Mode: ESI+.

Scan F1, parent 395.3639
**>50%** 140.1434 [C9H18N+]; 395.3627 [C24H47N2O2+ precursor]
**15-50%** 153.1272 [C10H17O+]; 324.2899 [C20H38NO2+ loss of C4H9N]
**4-15%** 81.0701 [C6H9+]; 93.0699 [C7H9+]; 135.1169 [C10H15+]; 157.1700 [C9H21N2+]; 282.2903; 378.3374 [C24H44NO2+ loss of NH3]
-> Composition C24H47N2O2+; not identified further. (p = 0.98). Elutes at 174 s.

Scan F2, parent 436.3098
**>50%** 126.0219 [C2H8NO3S+]
**4-15%** 83.0860 [C6H11+]; 85.1013 [C6H13+]; 95.0855 [C7H11+]; 97.1010 [C7H13+]; 108.0114 [C2H6NO2S+]; 111.1167 [C8H15+]; 134.0963 [C9H12N+]
**<4%** 275.2728; 293.2848
-> Ion C22H46NO5S+, likely [M+H]+ of C22H45NO5S; structure open. Likely class: Fatty Acyls. (p = 0.99). Elutes at 229 s.
Ranked candidates for C22H45NO5S [M+H]+: CCCCCCCCCCCCCCCCCCC(O)C(=O)NCCS(=O)(=O)O (in silico) 11%; CCCCCCCCCCCCCCCCCC(O)CC(=O)NCCS(=O)(=O)O (in silico) 5%; O=C(CCCCCCCCCCCCCCCCCCCO)NCCS(=O)(=O)O (in silico) 3%; not listed 81%

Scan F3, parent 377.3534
**>50%** 377.3527 [C24H45N2O+ precursor]
**15-50%** 93.0699 [C7H9+]; 107.0856 [C8H11+]; 140.1434 [C9H18N+]
**4-15%** 81.0702 [C6H9+]; 84.0810 [C5H10N+]; 95.0854 [C7H11+]; 109.1013 [C8H13+]; 157.1698 [C9H21N2+]; 306.2787 [C20H36NO+ loss of C4H9N]
-> Ion C24H45N2O+, likely [M+H]+ of C24H44N2O; structure open. (p = 0.83). Elutes at 193 s.

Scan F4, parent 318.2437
**>50%** 318.2434 [C20H32NO2+ precursor]
**15-50%** 128.1069 [C7H14NO+]
**4-15%** 208.1685 [C13H22NO+]
**<4%** 81.0699 [C6H9+]; 93.0694 [C7H9+]; 107.0858 [C8H11+]; 109.1005 [C8H13+]; 154.1227 [C9H16NO+]; 182.1546 [C11H20NO+]; 300.2330 [C20H30NO+ loss of H2O]
-> Composition C20H32NO2+; not identified further. (p = 0.99). Elutes at 216 s.

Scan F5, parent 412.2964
**>50%** 206.1539 [C13H20NO+]; 412.2957 [C25H38N3O2+ precursor]
**4-15%** 79.0544 [C6H7+]; 93.0697 [C7H9+]; 121.1010 [C9H13+]; 176.1072 [C11H14NO+]; 190.1222 [C12H16NO+]; 264.2068 [C15H26N3O+]; 395.2696 [C25H35N2O2+ loss of NH3]
**<4%** 247.1804 [C15H23N2O+]
-> Ion C25H38N3O2+, likely [M+H]+ of C25H37N3O2; structure open. Likely class: Benzene and substituted derivatives. (p = 0.92). Elutes at 222 s.

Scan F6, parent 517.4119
**>50%** 178.0862 [C10H12NO2+]; 249.1597 [C14H21N2O2+]; 252.2321 [C16H30NO+]; 323.3054 [C20H39N2O+]; 517.4117 [C30H53N4O3+ precursor]
**15-50%** 195.1743 [C13H23O+]
**4-15%** 112.1121 [C7H14N+]; 121.0281 [C7H5O2+]; 129.1385 [C7H17N2+]
**<4%** 475.1988
-> Ion C30H53N4O3+, likely [M+H]+ of C30H52N4O3; structure open. Likely class: Benzene and substituted derivatives. (p = 0.95). Elutes at 223 s.

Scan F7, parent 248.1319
**>50%** 122.0270 [C3H8NO2S+]; 159.0839 [C8H15OS+ loss of C3H7NO2]
**15-50%** 127.1117 [C8H15O+]
**4-15%** 109.1012 [C8H13+]; 248.1316 [C11H22NO3S+ precursor]
**<4%** 76.0217; 89.0056; 105.0004
-> Ion C11H22NO3S+, likely [M+H]+ of C11H21NO3S; structure open. Likely class: Carboxylic acids and derivatives. (p = 0.99). Elutes at 166 s.
Ranked candidates for C11H21NO3S [M+H]+: CCCCCC(=O)CCSCC(N)C(=O)O (in silico) 10%; not listed 90%

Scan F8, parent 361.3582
**>50%** 81.0701 [C6H9+]; 361.3578 [C24H45N2+ precursor]
**15-50%** 95.0856 [C7H11+]; 140.1434 [C9H18N+]; 157.1700 [C9H21N2+]
**4-15%** 84.0810 [C5H10N+]; 121.1012 [C9H13+]; 137.1325 [C10H17+]; 290.2841 [C20H36N+ loss of C4H9N]; 344.3311 [C24H42N+ loss of NH3]
-> Ion C24H45N2+, likely [M+H]+ of C24H44N2; structure open. (p = 0.97). Elutes at 234 s.
Ranked candidates for C24H44N2 [M+H]+: CC(C)=CCCC(C)=CCCC(C)=CCN(CC=C(C)C)CCCCN (in silico) 21%; not listed 79%

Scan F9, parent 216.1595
**>50%** 198.1488 [C11H20NO2+ loss of H2O]
**15-50%** 135.1168 [C10H15+ loss of CH7NO3]; 152.1434 [C10H18N+ loss of CH2O2 + H2O]
**4-15%** 97.0648 [C6H9O+]; 107.0856 [C8H11+]; 153.1274 [C10H17O+ loss of CH5NO2]; 170.1540 [C10H20NO+ loss of CH2O2]; 180.1383 [C11H18NO+ loss of 2 H2O]; 181.1221 [C11H17O2+ loss of H2O + NH3]; 198.1850
-> Ion C11H22NO3+, likely [M+H]+ of C11H21NO3; structure open. (p = 1.00). Elutes at 185 s.
Ranked candidates for C11H21NO3 [M+H]+: 11-amino-11-oxoundecanoic acid, NC(=O)CCCCCCCCCC(=O)O (in silico) 19%; 11-amino-2-oxoundecanoic acid, NCCCCCCCCCC(=O)C(=O)O 3%; not listed 78%

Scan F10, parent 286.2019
**>50%** 85.0286 [C4H5O2+]; 286.2012 [C15H28NO4+ precursor]
**4-15%** 125.0961 [C8H13O+]; 227.1281 [C12H19O4+ loss of C3H9N]
**<4%** 96.0808; 97.1013; 144.1022
-> Composition C15H28NO4+; not identified further. Likely class: Fatty Acyls. (p = 1.00). Elutes at 183 s.

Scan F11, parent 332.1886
**>50%** 248.1316 [C11H22NO3S+ loss of C5H8O]
**15-50%** 167.0889 [C10H15S+]; 169.1045 [C10H17S+]; 184.1154 [C10H18NS+]; 202.1259 [C10H20NOS+]
**4-15%** 127.0576 [C7H11S+]; 186.1308 [C10H20NS+]; 198.1490 [C11H20NO2+]; 270.1887 [C15H28NOS+ loss of CH2O3]; 296.1679 [C16H26NO2S+ loss of 2 H2O]
-> Ion C16H30NO4S+, likely [M+H]+ of C16H29NO4S; structure open. (p = 0.91). Elutes at 205 s.

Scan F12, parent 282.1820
**>50%** 114.0663 [C4H8N3O+]; 250.1551 [C13H20N3O2+ loss of CH4O]; 282.1814 [C14H24N3O3+ precursor]
**4-15%** 168.0772 [C7H10N3O2+]; 204.1497 [C12H18N3+ loss of C2H6O3]; 232.1442 [C13H18N3O+ loss of CH6O2]
**<4%** 95.0855; 122.0712; 150.0660; 222.1596
-> Ion C14H24N3O3+, likely [M+H]+ of C14H23N3O3; structure open. (p = 0.71). Elutes at 164 s.

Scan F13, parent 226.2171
**>50%** 90.0914 [C4H12NO+]; 226.2167 [C14H28NO+ precursor]
**15-50%** 156.1383 [C9H18NO+ loss of C5H10]; 158.1540 [C9H20NO+ loss of C5H8]
**4-15%** 84.9598; 102.0916 [C5H12NO+]; 143.9967; 162.0075
**<4%** 84.0808 [C5H10N+]; 161.9692
-> Composition C14H28NO+; not identified further. (p = 0.99). Elutes at 163 s.

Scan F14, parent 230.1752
**>50%** 212.1646 [C12H22NO2+ loss of H2O]
**15-50%** 149.1326 [C11H17+ loss of CH7NO3]; 166.1591 [C11H20N+ loss of CH2O2 + H2O]
**4-15%** 81.0702 [C6H9+]; 83.0857 [C6H11+]; 93.0699 [C7H9+]; 107.0855 [C8H11+]; 167.1430 [C11H19O+ loss of CH5NO2]; 184.1696 [C11H22NO+ loss of CH2O2]; 195.1378 [C12H19O2+ loss of H2O + NH3]
-> Ion C12H24NO3+, likely [M+H]+ of C12H23NO3; structure open. Likely class: Fatty Acyls. (p = 0.98). Elutes at 201 s.
Ranked candidates for C12H23NO3 [M+H]+: 12-amino-12-oxododecanoic acid, NC(=O)CCCCCCCCCCC(=O)O (in silico) 21%; not listed 79%

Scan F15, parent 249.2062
**>50%** 115.1116 [C7H15O+]; 117.0910 [C6H13O2+]; 173.1534 [C10H21O2+ loss of C3H8O2]
**4-15%** 76.9818; 84.9599; 91.9015; 97.1012 [C7H13+]; 136.1516; 155.8147
-> Ion C13H29O4+, likely [M+H]+ of C13H28O4; structure open. Likely class: Organooxygen compounds. (p = 0.99). Elutes at 230 s.
Ranked candidates for C13H28O4 [M+H]+: Tri(propylene glycol) butyl ether, CCCCOCC(C)OCC(C)OCC(C)O 30%; 2-[2-(2-butoxypropoxy)propoxy]propan-1-ol, CCCCOC(C)COC(C)COC(C)CO 8%; 1-[1-(2-butoxypropoxy)propan-2-yloxy]propan-2-ol, CCCCOC(C)COCC(C)OCC(C)O 4%; not listed 58%

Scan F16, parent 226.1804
**>50%** 180.1746 [C12H22N+ loss of CH2O2]; 226.1802 [C13H24NO2+ precursor]
**15-50%** 81.0700 [C6H9+]; 83.0856 [C6H11+]; 95.0855 [C7H11+]; 162.0074; 163.1481 [C12H19+ loss of CH5NO2]
**4-15%** 84.9599; 107.0855 [C8H11+]; 121.1012 [C9H13+]
-> Composition C13H24NO2+; not identified further. (p = 1.00). Elutes at 216 s.
Ranked candidates: 13-amino-13-oxotridecanoic acid, NC(=O)CCCCCCCCCCCC(=O)O as [M+H-H2O]+ (in silico) 7%; 12-cyanododecanoic acid, N#CCCCCCCCCCCCC(=O)O as [M+H]+ 4%; not listed 89%

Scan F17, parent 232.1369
**>50%** 169.1046 [C10H17S+ loss of CH5NO2]; 215.1102 [C11H19O2S+ loss of NH3]
**15-50%** 135.1168 [C10H15+ loss of CH7NO2S]
**4-15%** 93.0699 [C7H9+]; 95.0855 [C7H11+]; 113.0419 [C6H9S+]; 127.0576 [C7H11S+]; 186.1310 [C10H20NS+ loss of CH2O2]; 232.1367 [C11H22NO2S+ precursor]
**<4%** 181.1223
-> Composition C11H22NO2S+; not identified further. Likely class: Carboxylic acids and derivatives. (p = 0.99). Elutes at 167 s.

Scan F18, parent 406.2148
**>50%** 388.2039 [C23H31ClNO2+ loss of H2O]; 406.2144 [C23H33ClNO3+ precursor]
**4-15%** 91.0542 [C7H7+]; 93.0699 [C7H9+]; 113.0152 [C6H6Cl+]; 119.0856 [C9H11+]; 136.1118 [C9H14N+]; 188.1432 [C13H18N+]; 216.1382 [C14H18NO+]
**<4%** 306.1255
-> Ion C23H33ClNO3+, likely [M+H]+ of C23H32ClNO3; structure open. (p = 0.91). Elutes at 178 s.
Ranked candidates for C23H32ClNO3 [M+H]+: halichlorine, CC1C=CC(O)C=C(Cl)CCOC(=O)C2=CCC3CCCC4(CCCC14)N3C2 19%; not listed 81%

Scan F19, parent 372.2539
**>50%** 151.1117 [C10H15O+]; 372.2536 [C23H34NO3+ precursor]
**15-50%** 179.1066 [C11H15O2+]; 354.2430 [C23H32NO2+ loss of H2O]
**4-15%** 91.0542 [C7H7+]; 95.0855 [C7H11+]; 120.0807 [C8H10N+]; 137.0961 [C9H13O+]; 143.0854 [C11H11+]; 336.2330 [C23H30NO+ loss of 2 H2O]
-> Ion C23H34NO3+, likely [M+H]+ of C23H33NO3; structure open. (p = 0.83). Elutes at 221 s.

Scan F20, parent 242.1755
**>50%** 154.1590 [C10H20N+ loss of C3H4O3]
**15-50%** 137.1328 [C10H17+]; 196.1696 [C12H22NO+ loss of CH2O2]; 200.1646 [C11H22NO2+ loss of C2H2O]
**4-15%** 81.0701 [C6H9+]; 95.0856 [C7H11+]; 242.1749 [C13H24NO3+ precursor]
**<4%** 165.1279
-> Ion C13H24NO3+, likely [M+H]+ of C13H23NO3; structure open. Likely class: Carboxylic acids and derivatives. (p = 0.98). Elutes at 241 s.
Ranked candidates for C13H23NO3 [M+H]+: C=CCCCCCCCC(NC(C)=O)C(=O)O (in silico) 18%; 1-acetamido-4-tert-butylcyclohexane-1-carboxylic acid, CC(=O)NC1(C(=O)O)CCC(C(C)(C)C)CC1 6%; not listed 76%

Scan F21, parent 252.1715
**>50%** 114.0663 [C4H8N3O+]; 252.1722 [C13H22N3O2+ precursor]
**15-50%** 234.1605 [C13H20N3O+ loss of H2O]
**4-15%** 101.0598 [C5H9O2+]; 139.1115 [C9H15O+]; 220.1448 [C12H18N3O+ loss of CH4O]
**<4%** 93.0699; 121.1012; 206.1656
-> Best formula C13H21N3O2 as [M+H]+; not identified further. Elutes at 169 s.

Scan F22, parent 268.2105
**>50%** 117.0910 [C6H13O2+]; 251.1854 [C12H27O5+ loss of NH3]
**15-50%** 175.1325 [C9H19O3+ loss of C3H11NO2]
**4-15%** 90.9765; 99.0806 [C6H11O+]; 115.0751 [C6H11O2+]; 233.1751 [C12H25O4+ loss of H2O + NH3]; 250.2159; 251.2123
**<4%** 135.1023
-> Ion C12H30NO5+, likely [M+NH4]+ of C12H26O5; structure open. Likely class: Organooxygen compounds. (p = 0.98). Elutes at 160 s.
Ranked candidates for C12H26O5 [M+NH4]+: 3-[3-[3-(3-hydroxypropoxy)propoxy]propoxy]propan-1-ol, OCCCOCCCOCCCOCCCO 22%; CC(O)COCC(C)OC(C)COCC(C)O 10%; CC(O)COC(C)COCC(C)OCC(C)O 3%; not listed 65%

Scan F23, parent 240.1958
**>50%** 111.0441 [C6H7O2+]; 130.1590 [C8H20N+]
**4-15%** 128.1434 [C8H18N+]; 240.1965 [C14H26NO2+ precursor]
-> Ion C14H26NO2+, likely [M+H]+ of C14H25NO2; structure open. (p = 0.92). Elutes at 242 s.
Ranked candidates for C14H25NO2 [M+H]+: [5-[(octylamino)methyl]furan-2-yl]methanol, CCCCCCCCNCc1ccc(CO)o1 45%; [5-[(dibutylamino)methyl]furan-2-yl]methanol, CCCCN(CCCC)Cc1ccc(CO)o1 24%; [5-[[bis(2-methylpropyl)amino]methyl]furan-2-yl]methanol, CC(C)CN(Cc1ccc(CO)o1)CC(C)C 4%; not listed 27%

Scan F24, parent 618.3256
**>50%** 127.0866 [C6H11N2O+]; 258.1603 [C15H20N3O+]; 286.1550 [C16H20N3O2+]
**15-50%** 86.0965 [C5H12N+]; 159.0919 [C10H11N2+]; 171.1128 [C8H15N2O2+]; 187.0867 [C11H11N2O+]; 202.0817 [C7H12N3O4+]; 333.1773 [C13H25N4O6+]; 399.2387
-> Ion C29H44N7O8+, likely [M+H]+ of C29H43N7O8; structure open. Likely class: Polypeptides. (p = 0.97). Elutes at 154 s.

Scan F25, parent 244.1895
**>50%** 226.1802 [C13H24NO2+ loss of H2O]
**15-50%** 180.1746 [C12H22N+ loss of CH2O2 + H2O]
**4-15%** 81.0700 [C6H9+]; 83.0856 [C6H11+]; 95.0855 [C7H11+]; 97.1011 [C7H13+]; 163.1481 [C12H19+ loss of CH7NO3]; 181.1585 [C12H21O+ loss of CH5NO2]; 198.1852 [C12H24NO+ loss of CH2O2]; 208.1696 [C13H22NO+ loss of 2 H2O]
-> Ion C13H26NO3+, likely [M+H]+ of C13H25NO3; structure open. Likely class: Fatty Acyls. (p = 0.99). Elutes at 217 s.
Ranked candidates for C13H25NO3 [M+H]+: 13-amino-13-oxotridecanoic acid, NC(=O)CCCCCCCCCCCC(=O)O (in silico) 21%; not listed 79%

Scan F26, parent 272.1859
**>50%** 85.0286 [C4H5O2+]
**15-50%** 272.1849 [C14H26NO4+ precursor]
**4-15%** 83.0855 [C6H11+]; 185.1078; 201.1020; 213.1125 [C11H17O4+ loss of C3H9N]
**<4%** 111.0803; 144.1018; 164.1067; 192.9102
-> acylcarnitine; CAR 7:1; C14H25NO4; [M+H]+. Elutes at 165 s.

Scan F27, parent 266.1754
**>50%** 161.1325 [C12H17+]; 178.1590 [C12H20N+ loss of C3H4O3]
**15-50%** 95.0856 [C7H11+]; 100.0757 [C5H10NO+]; 101.0790; 105.0699 [C8H9+]; 114.0549 [C5H8NO2+]; 119.0855 [C9H11+]; 189.1274 [C13H17O+ loss of C2H7NO2]; 224.1645 [C13H22NO2+ loss of C2H2O]
-> Composition C15H24NO3+; not identified further. (p = 0.99). Elutes at 242 s.

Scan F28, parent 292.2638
**>50%** 274.2530 [C19H32N+ loss of H2O]; 292.2634 [C19H34NO+ precursor]
**15-50%** 81.0701 [C6H9+]; 84.0809 [C5H10N+]; 95.0856 [C7H11+]; 107.0855 [C8H11+]; 164.1435 [C11H18N+]
**4-15%** 105.0700 [C8H9+]; 119.0855 [C9H11+]; 138.1277 [C9H16N+]
-> Composition C19H34NO+; not identified further. (p = 1.00). Elutes at 229 s.

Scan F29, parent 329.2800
**>50%** 329.2798 [C18H37N2O3+ precursor]
**15-50%** 270.2063 [C15H28NO3+ loss of C3H9N]
**4-15%** 84.0445 [C4H6NO+]; 85.0522; 86.0601 [C4H8NO+]
**<4%** 81.0699 [C6H9+]; 95.0856 [C7H11+]; 102.0549 [C4H8NO2+]; 116.1068 [C6H14NO+]; 252.1958 [C15H26NO2+ loss of C3H11NO]
-> Composition C18H37N2O3+; not identified further. (p = 0.99). Elutes at 211 s.

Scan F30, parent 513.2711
**>50%** 120.0808 [C8H10N+]
**15-50%** 86.0965 [C5H12N+]; 233.1649 [C14H21N2O+]; 253.1182 [C12H17N2O4+]; 261.1598 [C15H21N2O2+]
**4-15%** 235.1081 [C12H15N2O3+]
**<4%** 408.2284
-> Ion C27H37N4O6+, likely [M+H]+ of C27H36N4O6; structure open. Likely class: Polypeptides. (p = 1.00). Elutes at 205 s.

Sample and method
Species: Tunicata
Mass spectrometer: 6545 Q-TOF LC/MS
Preparation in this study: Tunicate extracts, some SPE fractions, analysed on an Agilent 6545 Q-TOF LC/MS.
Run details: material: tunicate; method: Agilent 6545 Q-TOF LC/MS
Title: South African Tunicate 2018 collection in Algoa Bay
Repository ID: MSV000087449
